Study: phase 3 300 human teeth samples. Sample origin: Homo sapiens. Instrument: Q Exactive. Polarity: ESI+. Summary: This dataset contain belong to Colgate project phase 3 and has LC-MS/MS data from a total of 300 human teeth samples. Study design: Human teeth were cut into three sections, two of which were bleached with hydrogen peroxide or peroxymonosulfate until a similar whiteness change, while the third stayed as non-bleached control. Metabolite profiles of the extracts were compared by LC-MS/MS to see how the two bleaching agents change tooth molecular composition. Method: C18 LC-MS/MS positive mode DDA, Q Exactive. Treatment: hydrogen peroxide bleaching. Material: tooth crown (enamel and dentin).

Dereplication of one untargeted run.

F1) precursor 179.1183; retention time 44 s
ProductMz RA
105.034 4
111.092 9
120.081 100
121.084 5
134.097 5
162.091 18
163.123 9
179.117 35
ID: Composition C10H15N2O+; not identified further. Possibly formed in the source. (p = 1.00).
Peak formulas, by exact mass: 179.117 C10H15N2O+ precursor; 162.091 C10H12NO+ (loss of NH3); 134.097 C9H12N+ (loss of CH3NO); 120.081 C8H10N+ (loss of C2H5NO); 111.092 C6H11N2+ (loss of C4H4O); 105.034 C7H5O+ (loss of C3H10N2)

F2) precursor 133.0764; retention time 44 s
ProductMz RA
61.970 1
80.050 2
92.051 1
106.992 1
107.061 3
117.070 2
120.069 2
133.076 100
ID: Composition C8H9N2+; not identified further. (p = 0.99).
Peak formulas, by exact mass: 133.076 C8H9N2+ precursor; 120.069 C7H8N2+•; 107.061 C6H7N2+ (loss of C2H2); 80.050 C5H6N+ (loss of C3H3N)

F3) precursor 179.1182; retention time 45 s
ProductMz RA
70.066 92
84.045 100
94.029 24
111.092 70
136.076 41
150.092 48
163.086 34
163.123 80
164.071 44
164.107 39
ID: Composition C10H15N2O+; not identified further. Possibly formed in the source. (p = 0.94).
Peak formulas, by exact mass: 163.086 C9H11N2O+ (loss of CH4); 150.092 C9H12NO+ (loss of CH3N); 136.076 C8H10NO+ (loss of C2H5N); 111.092 C6H11N2+ (loss of C4H4O); 94.029 C5H4NO+ (loss of C5H11N); 84.045 C4H6NO+ (loss of C6H9N); 70.066 C4H8N+

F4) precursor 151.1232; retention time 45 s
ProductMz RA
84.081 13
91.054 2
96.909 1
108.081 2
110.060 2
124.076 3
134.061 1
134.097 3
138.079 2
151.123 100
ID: Composition C9H15N2+; not identified further. (p = 0.99).
Peak formulas, by exact mass: 151.123 C9H15N2+ precursor; 134.097 C9H12N+ (loss of NH3); 108.081 C7H10N+ (loss of C2H5N); 91.054 C7H7+ (loss of C2H8N2); 84.081 C5H10N+ (loss of C4H5N)
Ranked candidates for C9H15N2 [M]+: trimethyl(pyridin-2-ylmethyl)azanium, C[N+](C)(C)Cc1ccccn1: 14%; something else: 86%

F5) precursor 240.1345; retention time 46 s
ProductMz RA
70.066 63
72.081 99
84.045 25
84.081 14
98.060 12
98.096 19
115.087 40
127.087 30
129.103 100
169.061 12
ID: Likely formula C11H17N3O3 ([M+H]+, ion C11H18N3O3+). (p = 0.76).
Peak formulas, by exact mass: 169.061 C7H9N2O3+ (loss of C4H9N); 129.103 C6H13N2O+; 127.087 C6H11N2O+; 115.087 C5H11N2O+; 98.096 C6H12N+; 98.060 C5H8NO+; 84.081 C5H10N+; 84.045 C4H6NO+; 72.081 C4H10N+; 70.066 C4H8N+
Ranked candidates for C11H17N3O3 [M+H]+: O=C1CCC(C(=O)NCC(=O)N2CCCC2)N1: 21%; something else: 79%
